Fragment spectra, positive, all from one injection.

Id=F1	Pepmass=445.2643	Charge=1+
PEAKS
187.107  100.0 [C8H15N2O3+]
215.102  32.5 [C9H15N2O4+]
215.140  28.8 [C10H19N2O3+]
231.169  20.2 [C11H23N2O3+]
142.086  14.3 [C7H12NO2+]
188.111  12.8
201.123  8.7 [C9H17N2O3+]
127.085  8.6 [C6H11N2O+]
169.097  5.9 [C8H13N2O2+]
152.069  5.2
Interpretation: C20H37N4O7+; most likely C20H36N4O7 as [M+H]+. No structure assigned. Likely class: Polypeptides. (p = 0.94). RT 210 s.
Chance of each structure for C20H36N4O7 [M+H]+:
- CC(C)CC(NC(=O)C(NC(=O)C(N)CC(=O)O)C(C)C)C(=O)NC(C(=O)O)C(C)C (in silico) (16%)
- CCC(C)C(NC(=O)C(NC(=O)C(N)CC(=O)O)C(C)C)C(=O)NC(C(=O)O)C(C)C (in silico) (5%)
- something else (79%)

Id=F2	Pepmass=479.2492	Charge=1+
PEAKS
120.081  100.0 [C8H10N+]
219.148  60.4 [C13H19N2O+]
233.114  18.4 [C9H17N2O5+]
187.106  17.1 [C8H15N2O3+]
215.103  13.5 [C9H15N2O4+]
247.143  12.5 [C14H19N2O2+]
121.083  11.3
220.152  9.6
173.091  6.8 [C7H13N2O3+]
198.078  5.6
Interpretation: C23H35N4O7+; most likely C23H34N4O7 as [M+H]+. No structure assigned. Likely class: Polypeptides. (p = 0.94). RT 214 s.
Chance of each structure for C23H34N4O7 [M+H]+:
- CC(C)C(NC(=O)C(CC(=O)O)NC(=O)C(NC(=O)C(N)Cc1ccccc1)C(C)C)C(=O)O (in silico) (21%)
- something else (79%)

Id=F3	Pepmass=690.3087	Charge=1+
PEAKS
320.123  100.0
171.112  96.9 [C8H15N2O2+]
205.096  56.8 [C11H13N2O2+]
316.113  56.2
242.149  55.1 [C11H20N3O3+]
486.220  48.1
371.191  44.8
201.086  44.5
188.070  42.5 [C11H10NO2+]
143.117  37.4 [C7H15N2O+]
Interpretation: C31H44N7O11+; most likely C31H43N7O11 as [M+H]+. No structure assigned. Likely class: Polypeptides. (p = 0.96). RT 216 s.
Chance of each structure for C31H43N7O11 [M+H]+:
- CC(NC(=O)C(C)NC(=O)C(N)C(C)C)C(=O)NC(CCC(=O)O)C(=O)NC(CC(=O)O)C(=O)NC(Cc1c[nH]c2ccccc12)C(=O)O (in silico) (11%)
- something else (89%)

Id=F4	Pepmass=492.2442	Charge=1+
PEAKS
159.112  100.0 [C7H15N2O2+]
188.070  88.1 [C11H10NO2+]
205.096  64.5 [C11H13N2O2+]
306.144  53.8 [C15H20N3O4+]
187.107  48.7 [C8H15N2O3+]
288.153  18.4 [C12H22N3O5+]
159.092  16.0 [C10H11N2+]
215.141  11.3 [C13H17N3+•]
307.149  10.6
160.117  10.4
Interpretation: C23H34N5O7+; most likely C23H33N5O7 as [M+H]+. No structure assigned. (p = 0.95). RT 219 s.
Chance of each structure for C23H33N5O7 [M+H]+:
- CC(C)C(NC(=O)C(N)CO)C(=O)NC(C(=O)NC(Cc1c[nH]c2ccccc12)C(=O)O)C(C)O (in silico) (21%)
- something else (79%)

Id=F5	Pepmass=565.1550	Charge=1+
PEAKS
409.090  100.0
229.092  83.3
427.103  70.9 [C22H19O9+]
391.079  67.3
325.071  50.7 [C18H13O6+]
511.120  50.6 [C26H23O11+]
379.080  47.0
184.071  40.1
433.093  35.6 [C24H17O8+]
349.072  34.1
Interpretation: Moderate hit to Isoschaftoside, O=c1cc(-c2ccc(O)cc2)oc2c(C3OC(CO)C(O)C(O)C3O)c(O)c(C3OCC(O)C(O)C3O)c(O)c12; C26H28O14 as [M+H]+. The formula is firmer than the structure. Alternative with the same formula: Schaftoside (O=c1cc(-c2ccc(O)cc2)oc2c(C3OCC(O)C(O)C3O)c(O)c(C3OC(CO)C(O)C(O)C3O)c(O)c12). Compound class: Phenylpropanoids and polyketides / Flavonoids. RT 222 s.

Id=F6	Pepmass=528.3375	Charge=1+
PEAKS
203.102  100.0 [C8H15N2O4+]
213.159  49.9 [C11H21N2O2+]
185.165  44.9 [C10H21N2O+]
204.106  10.2
183.078  10.1 [C11H9N3+•]
316.185  8.6 [C14H26N3O5+]
214.162  7.5
263.035  6.7
326.242  6.6 [C17H32N3O3+]
183.149  5.5 [C10H19N2O+]
Interpretation: C25H46N5O7+; most likely C25H45N5O7 as [M+H]+. No structure assigned. Likely class: Polypeptides. (p = 0.95). RT 223 s.
Chance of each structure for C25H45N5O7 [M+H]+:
- CC(C)CC(NC(=O)C(N)C(C)C)C(=O)NC(CC(C)C)C(=O)N1CCCC1C(=O)NC(CO)C(=O)O (11%)
- something else (89%)

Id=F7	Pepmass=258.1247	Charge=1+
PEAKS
168.057  100.0 [C9H11ClN+]
170.053  31.5
115.054  26.4 [C9H7+]
116.062  20.7 [C9H8+•]
151.032  16.7
169.060  11.9
117.057  5.9
133.088  4.7
153.029  3.6
125.017  3.4
Interpretation: C13H21ClNO2+; most likely C13H20ClNO2 as [M+H]+. No structure assigned. Likely class: Benzene and substituted derivatives. (p = 0.93). RT 228 s.
Chance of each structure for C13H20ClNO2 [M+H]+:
- CC(NC(C)(C)CO)C(O)c1cccc(Cl)c1 (39%)
- something else (61%)

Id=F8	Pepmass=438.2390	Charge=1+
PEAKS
147.044  100.0 [C9H7O2+ coumaroyl acylium]
204.102  70.9 [C12H14NO2+ (*CCCNC(=O)C=Cc1ccc(O)cc1)]
292.201  41.9 [C16H26N3O2+]
275.175  20.2 [C16H23N2O2+]
148.047  9.2
205.104  8.5
438.237  7.4 [precursor]
119.049  6.9 [C8H7O+ (*C=Cc1ccc(O)cc1)]
221.127  6.2 [C12H17N2O2+ (*NCCCNC(=O)C=Cc1ccc(O)cc1)]
293.204  6.0
Interpretation: Putatively Dicoumaroyl Spermidine (C25H31N3O4, [M+H]+): O=C(C=Cc1ccc(O)cc1)NCCCCNCCCNC(=O)C=Cc1ccc(O)cc1. Belongs to Benzene and substituted derivatives. RT 243 s.

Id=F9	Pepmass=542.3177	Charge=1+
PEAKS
229.154  100.0 [C11H21N2O3+]
201.087  25.1 [C8H13N2O4+]
173.091  20.9 [C7H13N2O3+]
230.156  16.9
155.081  7.0 [C7H11N2O2+]
183.149  5.8 [C10H19N2O+]
183.076  5.7 [C8H11N2O3+]
342.238  3.3
201.124  3.2
Interpretation: C25H44N5O8+; most likely C25H43N5O8 as [M+H]+. No structure assigned. Likely class: Polypeptides. (p = 0.96). RT 247 s.

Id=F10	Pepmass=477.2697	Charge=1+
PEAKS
187.143  100.0 [C9H19N2O2+]
215.139  39.0 [C10H19N2O3+]
263.138  35.8 [C14H19N2O3+]
120.081  33.5 [C8H10N+]
116.070  23.3 [C5H10NO2+]
188.146  12.6
142.122  6.8 [C8H16NO+]
264.142  6.8
213.090  6.0 [C14H13O2+]
362.208  3.8
Interpretation: C24H37N4O6+; most likely C24H36N4O6 as [M+H]+. No structure assigned. Likely class: Polypeptides. (p = 0.97). RT 247 s.
Chance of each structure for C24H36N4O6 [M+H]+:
- CCC(C)C(NC(=O)C(N)C(C)O)C(=O)NC(Cc1ccccc1)C(=O)N1CCCC1C(=O)O (in silico) (13%)
- CC(C)CC(NC(=O)C(N)C(C)O)C(=O)NC(Cc1ccccc1)C(=O)N1CCCC1C(=O)O (in silico) (8%)
- something else (79%)

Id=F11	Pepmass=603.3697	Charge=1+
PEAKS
171.113  100.0 [C8H15N2O2+]
341.182  93.0
143.117  80.8 [C7H15N2O+]
323.171  67.0
173.127  50.7 [C8H17N2O2+]
201.122  46.3 [C9H17N2O3+]
171.075  45.4 [C7H11N2O3+]
454.266  45.2
284.160  43.9 [C13H22N3O4+]
272.159  42.9 [C12H22N3O4+]
Interpretation: C27H51N6O9+; most likely C27H50N6O9 as [M+H]+. No structure assigned. Likely class: Carboxylic acids and derivatives. (p = 0.97). RT 250 s.

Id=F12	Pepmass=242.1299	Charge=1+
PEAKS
168.057  100.0 [C9H11ClN+]
170.054  30.7
151.030  21.3
116.061  19.1 [C9H8+•]
115.054  16.2 [C9H7+]
169.059  14.2
131.072  12.8
130.064  8.7
132.079  7.6 [C9H10N+]
133.087  7.2
Interpretation: Best structure, with high confidence: threo-Dihydrobupropion, CC(NC(C)(C)C)C(O)c1cccc(Cl)c1 (C13H20ClNO, [M+H]+). Likely class: Benzene and substituted derivatives. (p = 0.90). RT 253 s.
Chance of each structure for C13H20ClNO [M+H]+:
- threo-Dihydrobupropion, CC(NC(C)(C)C)C(O)c1cccc(Cl)c1 (90%)
- something else (10%)

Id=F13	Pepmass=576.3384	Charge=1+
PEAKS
217.118  100.0 [C9H17N2O4+]
233.164  47.4 [C14H21N2O+]
261.159  38.0 [C15H21N2O2+]
120.080  13.1 [C8H10N+]
234.166  9.5
218.121  9.1
302.151  6.7
262.161  6.5
316.186  5.6 [C14H26N3O5+]
177.054  4.7 [C10H9O3+]
Interpretation: C29H46N5O7+; most likely C29H45N5O7 as [M+H]+. No structure assigned. Likely class: Polypeptides. (p = 0.93). RT 258 s.
Chance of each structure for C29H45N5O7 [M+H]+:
- CCC(C)C(NC(=O)C(N)Cc1ccccc1)C(=O)NC(C(=O)N1CCCC1C(=O)NC(C(=O)O)C(C)O)C(C)C (in silico) (9%)
- CC(C)CC(NC(=O)C(N)Cc1ccccc1)C(=O)NC(C(=O)N1CCCC1C(=O)NC(C(=O)O)C(C)O)C(C)C (in silico) (3%)
- something else (88%)

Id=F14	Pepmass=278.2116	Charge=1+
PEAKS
121.065  100.0 [C8H9O+]
147.080  56.2 [C10H11O+]
173.095  25.3
215.142  20.3 [C15H19O+]
159.080  17.5
260.201  10.0 [C17H26NO+]
122.067  9.3
158.073  6.7
132.057  5.5
163.099  5.2
Interpretation: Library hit: Venlafaxine; C17H27NO2; [M+H]+; COc1ccc(C(CN(C)C)C2(O)CCCCC2)cc1. Class: Benzenoids > Phenol ethers. RT 264 s.

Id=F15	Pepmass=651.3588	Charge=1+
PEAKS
359.196  100.0 [C20H27N2O4+]
264.123  81.0 [C14H18NO4+]
341.184  73.7 [C20H25N2O3+]
387.190  68.3 [C21H27N2O5+]
339.169  49.0 [C20H23N2O3+]
311.176  46.8 [C19H23N2O2+]
377.205  43.3 [C20H29N2O5+]
405.200  39.5 [C21H29N2O6+]
500.272  39.0 [C27H38N3O6+]
369.179  34.9 [C21H25N2O4+]
Interpretation: C32H51N4O10+; most likely C32H50N4O10 as [M+H]+. No structure assigned. Likely class: Carboxylic acids and derivatives. (p = 0.93). RT 280 s.
Chance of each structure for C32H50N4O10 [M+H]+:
- CC(C)CC(NC(=O)C(Cc1ccccc1)NCC(=O)C(O)C(O)C(O)CO)C(=O)NC(CC(C)C)C(=O)N1CCCC1C(=O)O (in silico) (18%)
- something else (82%)

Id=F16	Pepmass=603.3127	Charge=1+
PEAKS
159.091  100.0 [C10H11N2+]
171.113  69.4 [C8H15N2O2+]
287.138  67.5 [C16H19N2O3+]
143.118  66.6 [C7H15N2O+]
304.166  35.2
300.154  29.0 [C13H22N3O5+]
288.137  28.3 [C20H18NO+]
298.118  26.5 [C16H16N3O3+]
270.123  26.2 [C15H16N3O2+]
157.060  16.4 [C6H9N2O3+]
Interpretation: C29H43N6O8+; most likely C29H42N6O8 as [M+H]+. No structure assigned. Likely class: Polypeptides. (p = 0.98). RT 282 s.

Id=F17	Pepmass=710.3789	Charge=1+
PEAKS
247.143  100.0
219.149  60.6
360.227  54.1
457.235  29.7
120.080  25.0 [C8H10N+]
248.146  24.5
233.165  20.1
457.734  18.2
261.160  16.2
129.103  11.4 [C6H13N2O+]
Interpretation: Formula C40H48FN7O4 ([M+H]+), rings plus double bonds: 20. No structure assigned. RT 282 s.

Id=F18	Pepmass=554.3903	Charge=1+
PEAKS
229.154  100.0 [C11H21N2O3+]
227.175  49.5 [C12H23N2O2+]
199.180  48.2 [C11H23N2O+]
230.155  16.5
200.182  8.3
328.222  8.0 [C16H30N3O4+]
228.178  5.8
243.169  5.0 [C12H23N2O3+]
231.160  4.5
326.245  3.5
Interpretation: C28H52N5O6+; most likely C28H51N5O6 as [M+H]+. No structure assigned. Likely class: Polypeptides. (p = 0.96). RT 290 s.

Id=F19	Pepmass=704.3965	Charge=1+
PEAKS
263.139  100.0 [C14H19N2O3+]
350.170  61.5
242.150  53.5 [C11H20N3O3+]
258.146  29.2
185.128  29.1 [C9H17N2O2+]
311.171  29.1 [C14H23N4O4+]
442.267  22.5
143.118  20.1 [C7H15N2O+]
245.129  20.0 [C14H17N2O2+]
327.241  19.5 [C21H31N2O+]
Interpretation: C34H54N7O9+; most likely C34H53N7O9 as [M+H]+. No structure assigned. Likely class: Polypeptides. (p = 0.94). RT 293 s.

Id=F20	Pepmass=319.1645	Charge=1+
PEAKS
148.075  100.0 [C9H10NO+]
166.085  70.6 [C9H12NO2+]
194.081  66.9 [C10H12NO3+]
176.070  31.6 [C10H10NO2+]
134.059  17.8 [C8H8NO+]
149.081  17.1
106.065  11.3 [C7H8N+]
167.089  7.6
195.085  6.8
120.081  6.1 [C8H10N+]
Interpretation: C17H23N2O4+; most likely C17H22N2O4 as [M+H]+. No structure assigned. (p = 0.87). RT 299 s.

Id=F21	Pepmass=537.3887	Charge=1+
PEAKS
537.389  100.0 [precursor]
483.359  78.7 [C30H47N2O3+]
337.252  59.9
501.368  56.9 [C30H49N2O4+]
147.113  51.8 [C6H15N2O2+]
519.379  47.2 [C30H51N2O5+]
129.101  42.3 [C6H13N2O+]
484.359  38.0 [C27H50NO6+]
130.085  28.0 [C6H12NO2+]
128.072  21.1
Interpretation: [M+H]+ of C30H52N2O6. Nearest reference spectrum Lys-CA, C1C2C(C(O)CC3CC(O)CCC32C)C2CCC(C(C)CCC(=O)NC(CCCCN)C(=O)O)C2(C)C1O; the fit is partial, so an isomer is as likely. RT 303 s.

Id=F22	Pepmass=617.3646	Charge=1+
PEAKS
263.139  100.0 [C14H19N2O3+]
214.154  64.7 [C10H20N3O2+]
355.234  56.9 [C17H31N4O4+]
242.149  55.4 [C11H20N3O3+]
197.128  24.8 [C10H17N2O2+]
337.222  19.9
264.142  18.1
196.144  16.5 [C10H18N3O+]
376.224  14.4
224.138  13.9
Interpretation: C31H49N6O7+; most likely C31H48N6O7 as [M+H]+. No structure assigned. Likely class: Polypeptides. (p = 0.96). RT 311 s.

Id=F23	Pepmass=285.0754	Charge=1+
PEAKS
285.076  100.0 [precursor]
270.052  68.0 [C15H10O5+•]
242.055  38.0 [C14H10O4+•]
225.054  20.5 [C14H9O3+]
197.058  16.6 [C13H9O2+]
271.056  14.0
213.056  13.6
110.075  12.2
130.051  10.6
134.033  10.2
Interpretation: Composition C16H13O5+; not identified further. (p = 1.00). RT 311 s.

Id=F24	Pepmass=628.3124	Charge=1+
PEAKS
159.091  100.0 [C10H11N2+]
351.133  69.1 [C20H19N2O4+]
233.165  33.2 [C14H21N2O+]
368.159  27.7 [C20H22N3O4+]
120.081  23.1 [C8H10N+]
160.094  18.2
352.136  16.5
130.064  14.4 [C9H8N+]
132.081  13.5 [C9H10N+]
144.080  10.9 [C10H10N+]
Interpretation: C35H42N5O6+; most likely C35H41N5O6 as [M+H]+. No structure assigned. Likely class: Polypeptides. (p = 0.97). RT 312 s.
Chance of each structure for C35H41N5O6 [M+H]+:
- CCC(C)C(NC(=O)C(N)Cc1ccccc1)C(=O)NC(Cc1c[nH]c2ccccc12)C(=O)NC(Cc1ccc(O)cc1)C(=O)O (in silico) (9%)
- CC(C)CC(NC(=O)C(N)Cc1ccccc1)C(=O)NC(Cc1c[nH]c2ccccc12)C(=O)NC(Cc1ccc(O)cc1)C(=O)O (in silico) (4%)
- something else (87%)

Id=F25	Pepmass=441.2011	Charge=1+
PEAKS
177.054  100.0 [C10H9O3+ feruloyl acylium]
145.028  36.7 [C9H5O2+]
178.058  11.2
265.154  9.7 [C14H21N2O3+ (*NCCCCNC(=O)C=Cc1ccc(O)c(OC)c1)]
146.031  5.3
149.059  5.0 [C9H9O2+ (*C=Cc1ccc(O)c(OC)c1)]
117.034  3.7 [C8H5O+]
248.127  3.4 [C14H18NO3+ (*CCCCNC(=O)C=Cc1ccc(O)c(OC)c1)]
Interpretation: [M+H]+, C24H28N2O6, COc1cc(C=CC(=O)NCCCCNC(=O)C=Cc2ccc(O)c(OC)c2)ccc1O, Diferuloyl putrescine [level 2]. Compound class: Benzenoids > Phenols. RT 314 s.

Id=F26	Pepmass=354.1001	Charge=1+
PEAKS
189.054  100.0 [C11H9O3+]
274.142  49.4 [C16H20NO3+]
161.059  29.0 [C10H9O2+]
147.045  27.1
143.049  21.3 [C10H7O+]
123.046  15.8 [C4H11O2S+]
354.095  15.6 [precursor]
137.082  15.2
171.041  11.9
115.053  11.5 [C9H7+]
Interpretation: C16H20NO6S+; most likely C16H19NO6S as [M+H]+. No structure assigned. (p = 0.94). RT 320 s.
Chance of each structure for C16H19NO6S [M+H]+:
- O=C(C=CC=Cc1ccc(O)c(OS(=O)(=O)O)c1)N1CCCCC1 (in silico) (8%)
- O=C(C=CC=Cc1ccc(OS(=O)(=O)O)c(O)c1)N1CCCCC1 (in silico) (7%)
- something else (85%)

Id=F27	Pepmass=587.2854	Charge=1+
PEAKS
343.167  100.0 [C24H23O2+]
344.169  21.7
464.218  7.5
465.224  6.9
466.232  5.0 [C26H32N3O5+]
467.240  4.0
Interpretation: C33H39N4O6+; most likely C33H38N4O6 as [M+H]+. No structure assigned. Likely class: Tetrapyrroles and derivatives. (p = 0.98). RT 324 s.
Chance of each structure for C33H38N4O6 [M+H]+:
- C=CC1=C(C)C(Cc2[nH]c(C=C3N=C(CC4NC(=O)C(C)=C4C=C)C(C)=C3CCC(=O)O)c(CCC(=O)O)c2C)NC1=O (in silico) (13%)
- something else (87%)

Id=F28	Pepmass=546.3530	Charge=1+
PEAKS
156.076  100.0 [C6H10N3O2+ (*NC(Cc1c[nH]cn1)C(=O)O)]
546.353  76.7 [precursor]
110.071  40.7 [C5H8N3+ histidine immonium]
510.329  40.6 [C30H44N3O4+]
528.340  38.6 [C30H46N3O5+]
492.322  28.7 [C30H42N3O3+]
337.253  14.4 [C24H33O+]
529.345  12.0
493.323  11.5
157.079  10.6
Interpretation: Level 2: His-CA | C30H47N3O6 | [M+H]+ | C12CC(O)CCC1(C)C1CC(O)C3(C)C(C(C)CCC(=O)NC(Cc4c[nH]cn4)C(=O)O)CCC3C1C(O)C2 Stereochemistry is not determined. RT 338 s.

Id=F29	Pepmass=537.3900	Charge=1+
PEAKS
537.389  100.0 [precursor]
483.357  67.4 [C30H47N2O3+]
501.367  50.3 [C30H49N2O4+]
337.251  37.0
147.113  35.3 [C6H15N2O2+ (*NC(CCCCN)C(=O)O)]
519.378  33.4 [C30H51N2O5+]
484.360  21.2
129.101  20.7 [C6H13N2O+]
130.086  17.9 [C6H12NO2+ (*C(CCCCN)C(=O)O)]
319.241  16.3
Interpretation: [M+H]+, C30H52N2O6, CC(CCC(=O)NC(CCCCN)C(=O)O)C1CCC2C3C(O)CC4CC(O)CCC4(C)C3CC(O)C12C, Lys-CA [level 2]. RT 341 s.

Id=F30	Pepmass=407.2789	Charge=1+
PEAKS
307.240  100.0 [C23H31+]
243.137  94.0
353.246  91.8 [C24H33O2+]
213.163  80.3 [C16H21+]
335.238  57.9 [C24H31O+]
145.101  54.4 [C11H13+]
245.151  52.2 [C16H21O2+]
355.262  50.7
360.998  50.5
198.133  46.7
Interpretation: Composition C24H39O5+; not identified further. Likely class: Steroids and steroid derivatives. (p = 1.00). RT 349 s.
Chance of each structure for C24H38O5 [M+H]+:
- 3-alpha-7-beta-12-keto, CC(CCC(=O)O)C1CCC2C3C(O)CC4CC(O)CCC4(C)C3CC(=O)C12C (7%)
- 3beta,7alpha,12alpha-Trihydroxychol-5-en-24-oic Acid, CC(CCC(=O)O)C1CCC2C3C(O)C=C4CC(O)CCC4(C)C3CC(O)C12C (5%)
- CC(CCC(=O)O)C1CCC2C3C(=CC(O)C12C)C1(C)CCC(O)CC1CC3O (3%)
- something else (85%)

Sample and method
Organisms in the study include: Homo sapiens, Rattus norvegicus
Mass spectrometer: maXis
Preparation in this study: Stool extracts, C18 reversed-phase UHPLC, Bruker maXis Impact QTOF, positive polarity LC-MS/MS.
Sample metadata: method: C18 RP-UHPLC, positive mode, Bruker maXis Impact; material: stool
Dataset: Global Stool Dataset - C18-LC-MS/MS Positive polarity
Keywords: Stool
Repository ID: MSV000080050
